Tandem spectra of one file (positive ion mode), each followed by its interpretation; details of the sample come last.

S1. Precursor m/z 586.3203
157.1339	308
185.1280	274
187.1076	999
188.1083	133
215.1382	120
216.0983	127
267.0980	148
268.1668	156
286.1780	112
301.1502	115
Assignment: Ion C25H44N7O9+, likely [M+H]+ of C25H43N7O9; structure open. (p = 0.91). Observed at 2.7 min.
Peak formulas, by exact mass: 157.1339 C8H17N2O+ | 185.1280 C9H17N2O2+ | 187.1076 C8H15N2O3+ | 215.1382 C10H19N2O3+

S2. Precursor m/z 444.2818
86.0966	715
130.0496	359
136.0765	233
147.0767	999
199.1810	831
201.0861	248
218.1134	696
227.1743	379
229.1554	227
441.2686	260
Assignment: Ion C20H38N5O6+, likely [M+H]+ of C20H37N5O6; structure open. (p = 0.95). Observed at 2.6 min.
Peak formulas, by exact mass: 86.0966 C5H12N+ | 130.0496 C5H8NO3+ | 136.0765 C8H10NO+ | 147.0767 C5H11N2O3+ | 199.1810 C11H23N2O+ | 201.0861 C8H13N2O4+ | 218.1134 C8H16N3O4+ | 229.1554 C11H21N2O3+

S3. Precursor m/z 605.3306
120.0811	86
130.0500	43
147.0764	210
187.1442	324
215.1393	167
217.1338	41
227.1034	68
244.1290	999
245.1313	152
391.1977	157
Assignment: Ion C29H45N6O8+, likely [M+H]+ of C29H44N6O8; structure open. (p = 0.97). Observed at 3.3 min.
Peak formulas, by exact mass: 130.0500 C5H8NO3+ | 147.0764 C5H11N2O3+ | 187.1442 C9H19N2O2+ | 215.1393 C10H19N2O3+ | 217.1338 C13H17N2O+ | 244.1290 C10H18N3O4+ | 391.1977 C19H27N4O5+

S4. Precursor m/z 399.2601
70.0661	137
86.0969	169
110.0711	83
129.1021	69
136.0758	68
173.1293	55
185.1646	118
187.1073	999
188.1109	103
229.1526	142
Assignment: Ion C19H35N4O5+, likely [M+H]+ of C19H34N4O5; structure open. (p = 0.94). Observed at 2.6 min.
Peak formulas, by exact mass: 70.0661 C4H8N+ | 86.0969 C5H12N+ | 110.0711 C5H8N3+ | 129.1021 C6H13N2O+ | 136.0758 C8H10NO+ | 173.1293 C8H17N2O2+ | 185.1646 C10H21N2O+ | 187.1073 C8H15N2O3+
Ranked candidates for C19H34N4O5 [M+H]+: CC(C)CC(N)C(=O)NC(C(=O)N1CCCC1C(=O)NC(C)C(=O)O)C(C)C (in silico): 0.06 | CCC(C)C(N)C(=O)NC(C(=O)N1CCCC1C(=O)NC(C)C(=O)O)C(C)C (in silico): 0.04 | CCC(C)C(NC(=O)C(N)C(C)C)C(=O)N1CCCC1C(=O)NC(C)C(=O)O (in silico): 0.04 | something else: 0.86

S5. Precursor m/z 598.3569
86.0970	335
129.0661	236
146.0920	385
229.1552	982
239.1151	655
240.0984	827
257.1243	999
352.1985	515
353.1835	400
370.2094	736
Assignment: Ion C27H48N7O8+, likely [M+H]+ of C27H47N7O8; structure open. (p = 0.97). Observed at 3.4 min.
Peak formulas, by exact mass: 86.0970 C5H12N+ | 129.0661 C5H9N2O2+ | 146.0920 C5H12N3O2+ | 229.1552 C11H21N2O3+ | 370.2094 C16H28N5O5+

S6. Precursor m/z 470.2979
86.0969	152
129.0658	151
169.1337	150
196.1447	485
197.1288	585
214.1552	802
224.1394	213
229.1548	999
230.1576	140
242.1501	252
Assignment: Ion C22H40N5O6+, likely [M+H]+ of C22H39N5O6; structure open. (p = 0.98). Observed at 3.4 min.
Peak formulas, by exact mass: 86.0969 C5H12N+ | 129.0658 C5H9N2O2+ | 169.1337 C9H17N2O+ | 196.1447 C10H18N3O+ | 197.1288 C10H17N2O2+ | 214.1552 C10H20N3O2+ | 224.1394 C11H18N3O2+ | 229.1548 C11H21N2O3+ | 242.1501 C11H20N3O3+

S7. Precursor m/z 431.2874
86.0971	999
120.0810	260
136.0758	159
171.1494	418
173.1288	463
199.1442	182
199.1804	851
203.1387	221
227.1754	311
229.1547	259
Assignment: Ion C20H39N4O6+, likely [M+H]+ of C20H38N4O6; structure open. (p = 0.95). Observed at 3.4 min.
Peak formulas, by exact mass: 86.0971 C5H12N+ | 136.0758 C8H10NO+ | 171.1494 C9H19N2O+ | 173.1288 C8H17N2O2+ | 199.1442 C10H19N2O2+ | 199.1804 C11H23N2O+ | 203.1387 C9H19N2O3+ | 227.1754 C12H23N2O2+ | 229.1547 C11H21N2O3+

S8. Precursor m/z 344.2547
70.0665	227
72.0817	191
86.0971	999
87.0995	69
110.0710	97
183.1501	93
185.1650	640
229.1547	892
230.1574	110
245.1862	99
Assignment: Ion C17H34N3O4+, likely [M+H]+ of C17H33N3O4; structure open. (p = 0.97). Observed at 3.3 min.
Peak formulas, by exact mass: 72.0817 C4H10N+ | 86.0971 C5H12N+ | 110.0710 C5H8N3+ | 183.1501 C10H19N2O+ | 185.1650 C10H21N2O+ | 229.1547 C11H21N2O3+ | 245.1862 C12H25N2O3+ (loss of C5H9NO)

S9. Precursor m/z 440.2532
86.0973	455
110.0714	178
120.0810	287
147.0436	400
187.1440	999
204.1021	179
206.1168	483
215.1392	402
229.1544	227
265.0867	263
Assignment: Ion C25H34N3O4+, likely [M+H]+ of C25H33N3O4; structure open. (p = 0.91). Observed at 3.4 min.
Peak formulas, by exact mass: 86.0973 C5H12N+ | 110.0714 C5H8N3+ | 147.0436 C9H7O2+ | 187.1440 C9H19N2O2+ | 204.1021 C12H14NO2+ | 206.1168 C12H16NO2+ | 215.1392 C10H19N2O3+ | 229.1544 C11H21N2O3+ | 265.0867 C17H13O3+
Ranked candidates for C25H33N3O4 [M+H]+: O=C(C=Cc1ccc(O)cc1)NCCCCNCCCNC(=O)CCc1ccc(O)cc1 (in silico): 0.13 | O=C1CC(c2ccc(O)cc2)NCCCN(C(=O)CCc2ccc(O)cc2)CCCCN1 (in silico): 0.04 | something else: 0.83

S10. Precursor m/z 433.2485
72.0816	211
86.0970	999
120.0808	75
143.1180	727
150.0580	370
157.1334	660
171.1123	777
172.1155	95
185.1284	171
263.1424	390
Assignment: Ion C19H37N4O5S+, likely [M+H]+ of C19H36N4O5S; structure open. (p = 0.98). Observed at 3.2 min.
Peak formulas, by exact mass: 72.0816 C4H10N+ | 86.0970 C5H12N+ | 143.1180 C7H15N2O+ | 150.0580 C5H12NO2S+ | 157.1334 C8H17N2O+ | 171.1123 C8H15N2O2+ | 185.1284 C9H17N2O2+ | 263.1424 C11H23N2O3S+

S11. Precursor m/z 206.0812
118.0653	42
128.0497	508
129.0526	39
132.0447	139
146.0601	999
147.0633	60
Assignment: Ion C11H12NO3+, likely [M+H]+ of C11H11NO3; structure open. (p = 0.75). Observed at 3.6 min.
Peak formulas, by exact mass: 118.0653 C8H8N+ (loss of C3H4O3) | 128.0497 C9H6N+ (loss of C2H6O3) | 132.0447 C8H6NO+ (loss of C3H6O2) | 146.0601 C9H8NO+ (loss of C2H4O2)

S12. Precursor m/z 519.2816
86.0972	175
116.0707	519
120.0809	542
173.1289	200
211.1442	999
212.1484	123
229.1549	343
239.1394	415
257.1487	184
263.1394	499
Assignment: Ion C26H39N4O7+, likely [M+H]+ of C26H38N4O7; structure open. (p = 0.90). Observed at 3.5 min.
Peak formulas, by exact mass: 86.0972 C5H12N+ | 116.0707 C5H10NO2+ | 173.1289 C8H17N2O2+ | 211.1442 C11H19N2O2+ | 229.1549 C11H21N2O3+ | 239.1394 C12H19N2O3+ | 257.1487 C12H21N2O4+ | 263.1394 C14H19N2O3+

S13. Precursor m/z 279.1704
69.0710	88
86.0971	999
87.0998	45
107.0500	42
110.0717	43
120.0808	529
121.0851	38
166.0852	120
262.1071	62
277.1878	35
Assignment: [M+H]+ of C15H22N2O3. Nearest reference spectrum H-Leu-Phe-OH, CC(C)CC(N)C(=O)NC(Cc1ccccc1)C(=O)O; the fit is partial, so an isomer is as likely. Observed at 3.1 min.
Peak formulas, by exact mass: 69.0710 C5H9+ | 86.0971 C5H12N+ | 166.0852 C9H12NO2+

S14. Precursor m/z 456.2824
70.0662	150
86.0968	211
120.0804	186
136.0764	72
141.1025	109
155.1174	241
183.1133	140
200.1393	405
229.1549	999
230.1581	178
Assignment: Composition C21H38N5O6+; not identified further. (p = 0.90). Observed at 3.4 min.
Peak formulas, by exact mass: 70.0662 C4H8N+ | 86.0968 C5H12N+ | 136.0764 C8H10NO+ | 141.1025 C7H13N2O+ | 155.1174 C8H15N2O+ | 183.1133 C9H15N2O2+ | 200.1393 C9H18N3O2+ | 229.1549 C11H21N2O3+

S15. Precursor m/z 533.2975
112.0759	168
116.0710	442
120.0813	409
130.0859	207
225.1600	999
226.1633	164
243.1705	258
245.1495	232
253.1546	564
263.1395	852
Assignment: Ion C27H41N4O7+, likely [M+H]+ of C27H40N4O7; structure open. (p = 0.90). Observed at 3.6 min.
Peak formulas, by exact mass: 112.0759 C6H10NO+ | 116.0710 C5H10NO2+ | 130.0859 C6H12NO2+ | 225.1600 C12H21N2O2+ | 243.1705 C12H23N2O3+ | 245.1495 C11H21N2O4+ | 253.1546 C13H21N2O3+ | 263.1395 C14H19N2O3+

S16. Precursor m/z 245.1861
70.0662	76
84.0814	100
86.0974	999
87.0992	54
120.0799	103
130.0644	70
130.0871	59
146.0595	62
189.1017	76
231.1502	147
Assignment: Ion C12H25N2O3+, likely [M+H]+ of C12H24N2O3; structure open. Class: Carboxylic acids and derivatives. (p = 0.91). Observed at 2.9 min.
Peak formulas, by exact mass: 70.0662 C4H8N+ | 84.0814 C5H10N+ | 86.0974 C5H12N+ | 130.0644 C9H8N+ | 130.0871 C6H12NO2+
Ranked candidates for C12H24N2O3 [M+H]+: Leucylleucine, CC(C)CC(N)C(=O)NC(CC(C)C)C(=O)O: 0.07 | H-Leu-Ile-OH, CCC(C)C(NC(=O)C(N)CC(C)C)C(=O)O: 0.06 | Isoleucylisoleucine, CCC(C)C(N)C(=O)NC(C(=O)O)C(C)CC: 0.03 | something else: 0.84

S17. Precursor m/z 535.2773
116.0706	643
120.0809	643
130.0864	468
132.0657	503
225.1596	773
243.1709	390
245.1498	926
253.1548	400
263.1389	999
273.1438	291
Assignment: Ion C26H39N4O8+, likely [M+H]+ of C26H38N4O8; structure open. (p = 0.91). Observed at 3.6 min.
Peak formulas, by exact mass: 116.0706 C5H10NO2+ | 130.0864 C6H12NO2+ | 132.0657 C5H10NO3+ | 225.1596 C12H21N2O2+ | 243.1709 C12H23N2O3+ | 245.1498 C11H21N2O4+ | 253.1548 C13H21N2O3+ | 263.1389 C14H19N2O3+ | 273.1438 C12H21N2O5+

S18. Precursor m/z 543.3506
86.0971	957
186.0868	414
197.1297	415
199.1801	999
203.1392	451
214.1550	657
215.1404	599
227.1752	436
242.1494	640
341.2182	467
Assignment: Ion C25H47N6O7+, likely [M+H]+ of C25H46N6O7; structure open. (p = 0.96). Observed at 3.4 min.
Peak formulas, by exact mass: 86.0971 C5H12N+ | 186.0868 C7H12N3O3+ | 197.1297 C10H17N2O2+ | 199.1801 C11H23N2O+ | 203.1392 C9H19N2O3+ | 214.1550 C10H20N3O2+ | 215.1404 C10H19N2O3+ | 227.1752 C12H23N2O2+ | 242.1494 C11H20N3O3+ | 341.2182 C16H29N4O4+

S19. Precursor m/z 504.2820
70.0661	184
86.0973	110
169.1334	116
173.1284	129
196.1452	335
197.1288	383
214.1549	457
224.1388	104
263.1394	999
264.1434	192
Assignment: Ion C25H38N5O6+, likely [M+H]+ of C25H37N5O6; structure open. (p = 0.93). Observed at 3.7 min.
Peak formulas, by exact mass: 70.0661 C4H8N+ | 86.0973 C5H12N+ | 169.1334 C9H17N2O+ | 173.1284 C8H17N2O2+ | 196.1452 C10H18N3O+ | 197.1288 C10H17N2O2+ | 214.1549 C10H20N3O2+ | 224.1388 C11H18N3O2+ | 263.1394 C14H19N2O3+
Ranked candidates for C25H37N5O6 [M+H]+: CC(C)CC(NC(=O)C(N)CCC(N)=O)C(=O)N1CCCC1C(=O)NC(Cc1ccccc1)C(=O)O (in silico): 0.10 | CCC(C)C(NC(=O)C(N)CCC(N)=O)C(=O)N1CCCC1C(=O)NC(Cc1ccccc1)C(=O)O (in silico): 0.03 | something else: 0.87

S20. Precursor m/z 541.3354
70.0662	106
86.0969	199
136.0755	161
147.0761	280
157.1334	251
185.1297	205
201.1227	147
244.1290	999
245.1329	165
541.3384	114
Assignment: Ion C25H45N6O7+, likely [M+H]+ of C25H44N6O7; structure open. (p = 0.90). Observed at 3.1 min.
Peak formulas, by exact mass: 70.0662 C4H8N+ | 86.0969 C5H12N+ | 136.0755 C8H10NO+ | 147.0761 C5H11N2O3+ | 157.1334 C8H17N2O+ | 185.1297 C9H17N2O2+ | 201.1227 C9H17N2O3+ | 244.1290 C10H18N3O4+ | 541.3384 precursor

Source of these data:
Organism or sample type: Mus musculus
Instrument: maXis
Study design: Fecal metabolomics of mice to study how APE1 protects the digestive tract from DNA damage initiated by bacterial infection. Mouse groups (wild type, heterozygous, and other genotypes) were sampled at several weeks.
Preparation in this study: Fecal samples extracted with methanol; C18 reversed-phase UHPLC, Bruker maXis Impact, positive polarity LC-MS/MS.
Sample: method: C18 RP-UHPLC, positive mode, maXis Impact; extract: methanol; material: feces
Project: SEED Mouse Fecal
